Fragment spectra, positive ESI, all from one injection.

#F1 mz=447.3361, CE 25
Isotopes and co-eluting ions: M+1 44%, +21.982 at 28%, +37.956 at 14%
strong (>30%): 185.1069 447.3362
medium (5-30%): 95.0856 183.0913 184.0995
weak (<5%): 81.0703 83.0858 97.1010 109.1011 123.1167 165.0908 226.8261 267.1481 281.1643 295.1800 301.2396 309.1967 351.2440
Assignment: C30H43N2O+; most likely C30H42N2O as [M+H]+. No structure assigned. Likely class: Benzene and substituted derivatives. Retention time: 3.6 min.
Peak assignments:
447.3362: C30H43N2O+ (precursor)
185.1069: C12H13N2+
183.0913: C12H11N2+
109.1011: C8H13+
95.0856: C7H11+
81.0703: C6H9+

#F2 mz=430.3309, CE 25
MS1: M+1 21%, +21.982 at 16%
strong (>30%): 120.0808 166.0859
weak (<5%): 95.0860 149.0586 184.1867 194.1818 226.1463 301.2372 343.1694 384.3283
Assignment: C27H44NO3+; most likely C27H43NO3 as [M+H]+. No structure assigned. Likely class: Carboxylic acids and derivatives. Retention time: 3.6 min.
Peak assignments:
166.0859: C9H12NO2+
120.0808: C8H10N+

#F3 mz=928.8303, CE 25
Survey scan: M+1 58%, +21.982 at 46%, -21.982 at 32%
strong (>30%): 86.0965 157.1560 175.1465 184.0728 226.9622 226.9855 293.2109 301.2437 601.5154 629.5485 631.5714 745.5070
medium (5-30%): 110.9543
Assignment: Formula only (level 4): ion C59H110NO6+; adduct uncertain. Retention time: 3.7 min.
Peak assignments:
629.5485: C41H73O4+
293.2109: C18H29O3+
184.0728: C9H12O4+•
86.0965: C5H12N+

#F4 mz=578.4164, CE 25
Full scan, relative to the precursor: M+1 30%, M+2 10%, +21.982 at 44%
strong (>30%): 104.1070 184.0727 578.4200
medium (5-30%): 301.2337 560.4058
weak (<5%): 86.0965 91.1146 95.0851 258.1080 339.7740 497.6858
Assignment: lysophosphatidylcholine; LPC 22:1; C30H60NO7P; [M+H]+. Retention time: 4.1 min.
Peak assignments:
578.4200: C30H61NO7P+ (precursor)
560.4058: C30H59NO6P+
184.0727: C5H15NO4P+
104.1070: C5H14NO+
86.0965: C5H12N+

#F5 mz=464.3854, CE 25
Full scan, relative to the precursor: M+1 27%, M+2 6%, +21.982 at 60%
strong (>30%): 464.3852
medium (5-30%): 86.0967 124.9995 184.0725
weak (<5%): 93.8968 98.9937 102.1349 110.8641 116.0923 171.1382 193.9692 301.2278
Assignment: Ion formula C25H55NO4P+; adduct and structure open. Retention time: 4.1 min.
Peak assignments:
464.3852: C25H55NO4P+ (precursor)
124.9995: C2H6O4P+
86.0967: C5H12N+

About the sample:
Sample origin: Mus musculus
Instrument: Thermo Q Exactive Plus Orbitrap
Method: positive mode, reversed phase C18
Material: liver
Treatment: 24 h fasting, no NAC
Genotype: wild type
Run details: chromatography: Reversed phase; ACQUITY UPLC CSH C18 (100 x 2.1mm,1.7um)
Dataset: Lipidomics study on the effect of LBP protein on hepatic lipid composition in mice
